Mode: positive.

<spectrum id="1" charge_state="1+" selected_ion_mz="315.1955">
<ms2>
  <peak mz="95.0857" intensity="3" ann="C7H11+"/>
  <peak mz="149.0592" intensity="65" ann="C9H9O2+"/>
  <peak mz="150.0644" intensity="6"/>
  <peak mz="193.1228" intensity="8"/>
  <peak mz="217.1190" intensity="6"/>
  <peak mz="231.1398" intensity="3"/>
  <peak mz="245.1537" intensity="5" ann="C16H21O2+ loss of C4H6O"/>
  <peak mz="257.1544" intensity="3"/>
  <peak mz="271.1679" intensity="3" ann="C18H23O2+ loss of C2H4O"/>
  <peak mz="273.1533" intensity="4"/>
  <peak mz="273.1842" intensity="11" ann="C18H25O2+ loss of C2H2O"/>
  <peak mz="313.2155" intensity="8"/>
  <peak mz="315.1957" intensity="100" ann="C20H27O3+ precursor"/>
</ms2>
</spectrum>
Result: Ion formula C20H27O3+; adduct and structure open. (p = 0.99). Elutes at 351 s.
Structure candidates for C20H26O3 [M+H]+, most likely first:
Estradiol acetate, CC(=O)Oc1ccc2c(c1)CCC1C2CCC2(C)C(O)CCC12 (0.11)
COc1cc2c(ccc1=O)C1CCC3(C)C(O)CCC3C1CC2 (0.07)
COc1ccc2c(cc1=O)CCC1C2CCC2(C)C(O)CCC12 (0.05)
none of these (0.77)

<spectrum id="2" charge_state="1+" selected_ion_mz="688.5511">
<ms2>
  <peak mz="87.0436" intensity="7" ann="C4H7O2+"/>
  <peak mz="145.0978" intensity="7"/>
  <peak mz="158.0813" intensity="8" ann="C7H12NO3+"/>
  <peak mz="175.1461" intensity="13"/>
  <peak mz="187.0493" intensity="8"/>
  <peak mz="201.1627" intensity="13" ann="C15H21+"/>
  <peak mz="233.1115" intensity="8"/>
  <peak mz="268.0637" intensity="6"/>
  <peak mz="339.2675" intensity="9" ann="C24H35O+"/>
  <peak mz="357.2775" intensity="11" ann="C24H37O2+"/>
  <peak mz="395.3682" intensity="8"/>
  <peak mz="414.3000" intensity="100" ann="C26H40NO3+"/>
  <peak mz="415.1593" intensity="8"/>
  <peak mz="415.2626" intensity="7"/>
  <peak mz="415.3087" intensity="17" ann="C26H41NO3+•"/>
  <peak mz="517.3768" intensity="7"/>
  <peak mz="519.3909" intensity="7"/>
  <peak mz="670.5572" intensity="8"/>
  <peak mz="685.4283" intensity="10"/>
  <peak mz="685.4832" intensity="11"/>
  <peak mz="685.5443" intensity="7"/>
  <peak mz="686.4575" intensity="14"/>
</ms2>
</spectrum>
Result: Ion formula C42H74NO6+; adduct and structure open. Class: Steroids and steroid derivatives. (p = 0.92). Elutes at 528 s.
Structure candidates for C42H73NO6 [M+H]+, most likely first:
CCCCCCCCCCCCCCCC(=O)OC1CC2CC(O)CCC2(C)C2CCC3(C)C(C(C)CCC(=O)NCC(=O)O)CCC3C12 (in silico) (0.09)
CCCCCCCCCCCCCCCC(=O)OC1CCC2(C)C(CCC3C2CC(O)C2(C)C(C(C)CCC(=O)NCC(=O)O)CCC32)C1 (0.08)
none of these (0.83)

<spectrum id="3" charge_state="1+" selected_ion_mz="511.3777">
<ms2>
  <peak mz="81.0703" intensity="11" ann="C6H9+"/>
  <peak mz="119.0872" intensity="10"/>
  <peak mz="121.1014" intensity="25" ann="C9H13+"/>
  <peak mz="147.1171" intensity="14" ann="C11H15+"/>
  <peak mz="161.1369" intensity="14"/>
  <peak mz="175.1472" intensity="17" ann="C13H19+"/>
  <peak mz="177.1636" intensity="12" ann="C13H21+"/>
  <peak mz="189.1630" intensity="45" ann="C14H21+"/>
  <peak mz="191.1785" intensity="25" ann="C14H23+"/>
  <peak mz="201.1621" intensity="32"/>
  <peak mz="203.1797" intensity="100" ann="C15H23+"/>
  <peak mz="204.1839" intensity="18"/>
  <peak mz="249.1832" intensity="10" ann="C16H25O2+"/>
  <peak mz="263.2011" intensity="17"/>
  <peak mz="327.2899" intensity="16" ann="C20H39O3+"/>
  <peak mz="355.2755" intensity="12"/>
  <peak mz="391.3419" intensity="19"/>
  <peak mz="451.3546" intensity="46" ann="C31H47O2+ loss of C2H4O2"/>
  <peak mz="453.3744" intensity="23"/>
  <peak mz="454.3735" intensity="14"/>
  <peak mz="508.5795" intensity="22"/>
  <peak mz="509.3856" intensity="26"/>
</ms2>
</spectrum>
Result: Ion formula C33H51O4+; adduct and structure open. (p = 1.00). Elutes at 476 s.

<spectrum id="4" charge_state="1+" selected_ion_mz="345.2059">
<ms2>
  <peak mz="119.0846" intensity="4" ann="C9H11+"/>
  <peak mz="123.0431" intensity="3" ann="C7H7O2+"/>
  <peak mz="147.0802" intensity="2" ann="C10H11O+"/>
  <peak mz="163.0746" intensity="5"/>
  <peak mz="165.0902" intensity="5" ann="C10H13O2+"/>
  <peak mz="181.1210" intensity="3"/>
  <peak mz="187.0743" intensity="3" ann="C12H11O2+"/>
  <peak mz="193.1218" intensity="14" ann="C12H17O2+"/>
  <peak mz="207.1375" intensity="3"/>
  <peak mz="217.1198" intensity="3"/>
  <peak mz="229.1216" intensity="3" ann="C15H17O2+"/>
  <peak mz="231.1367" intensity="3" ann="C15H19O2+"/>
  <peak mz="233.1530" intensity="2"/>
  <peak mz="235.1689" intensity="5"/>
  <peak mz="243.1374" intensity="2"/>
  <peak mz="257.1523" intensity="2" ann="C17H21O2+ loss of C4H8O2"/>
  <peak mz="299.2001" intensity="22" ann="C20H27O2+ loss of CH2O2"/>
  <peak mz="300.2045" intensity="4"/>
  <peak mz="327.1948" intensity="41" ann="C21H27O3+ loss of H2O"/>
  <peak mz="328.1985" intensity="7"/>
  <peak mz="343.2095" intensity="6"/>
  <peak mz="345.2055" intensity="100" ann="C21H29O4+ precursor"/>
</ms2>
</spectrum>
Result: Level 3: C21H28O4 | [M+H]+ | 11-Nor-9-carboxy-.DELTA.9-THC or isomer | CCCCCc1cc(O)c2c(c1)OC(C)(C)C1CCC(C(=O)O)=CC21. (Benzopyrans). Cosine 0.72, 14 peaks. Elutes at 353 s.

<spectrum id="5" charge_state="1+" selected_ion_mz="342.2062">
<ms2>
  <peak mz="86.0965" intensity="13" ann="C5H12N+"/>
  <peak mz="112.0746" intensity="4" ann="C6H10NO+"/>
  <peak mz="119.0837" intensity="4"/>
  <peak mz="123.0427" intensity="4"/>
  <peak mz="131.0478" intensity="4"/>
  <peak mz="135.0438" intensity="36" ann="C8H7O2+"/>
  <peak mz="138.0914" intensity="6" ann="C8H12NO+"/>
  <peak mz="157.0639" intensity="3" ann="C11H9O+"/>
  <peak mz="159.0801" intensity="3" ann="C11H11O+"/>
  <peak mz="161.0585" intensity="4" ann="C10H9O2+"/>
  <peak mz="163.0736" intensity="14"/>
  <peak mz="187.0728" intensity="7"/>
  <peak mz="193.1223" intensity="18" ann="C12H17O2+"/>
  <peak mz="207.1390" intensity="4"/>
  <peak mz="217.1225" intensity="4" ann="C14H17O2+"/>
  <peak mz="229.1212" intensity="13" ann="C15H17O2+"/>
  <peak mz="235.1682" intensity="3" ann="C15H23O2+"/>
  <peak mz="257.1157" intensity="4" ann="C16H17O3+ loss of C5H11N"/>
  <peak mz="257.1546" intensity="3"/>
  <peak mz="299.1991" intensity="24" ann="C20H27O2+ loss of HNCO"/>
  <peak mz="327.1940" intensity="23"/>
  <peak mz="342.2065" intensity="100" ann="C21H28NO3+ precursor"/>
</ms2>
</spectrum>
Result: Ion formula C21H28NO3+; adduct and structure open. Class: Benzodioxoles. (p = 1.00). Elutes at 354 s.

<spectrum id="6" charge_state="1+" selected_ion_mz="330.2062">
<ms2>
  <peak mz="84.0808" intensity="5" ann="C5H10N+"/>
  <peak mz="95.0870" intensity="3"/>
  <peak mz="98.0605" intensity="5" ann="C5H8NO+"/>
  <peak mz="105.0342" intensity="6" ann="C7H5O+"/>
  <peak mz="119.0548" intensity="3"/>
  <peak mz="135.0439" intensity="64" ann="C8H7O2+"/>
  <peak mz="136.0453" intensity="6"/>
  <peak mz="140.1065" intensity="3" ann="C8H14NO+"/>
  <peak mz="149.0596" intensity="76" ann="C9H9O2+"/>
  <peak mz="173.1328" intensity="4" ann="C13H17+"/>
  <peak mz="177.0930" intensity="3"/>
  <peak mz="178.0993" intensity="3"/>
  <peak mz="208.1706" intensity="5"/>
  <peak mz="330.2056" intensity="100" ann="C20H28NO3+ precursor"/>
</ms2>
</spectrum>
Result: Ion formula C20H28NO3+; adduct and structure open. (p = 0.97). Elutes at 339 s.

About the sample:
Source: Homo sapiens
MS platform: maXis
This injection: material: feces
Project: Danone fermentation study
Tags: fecal, fermentation, fermented foods
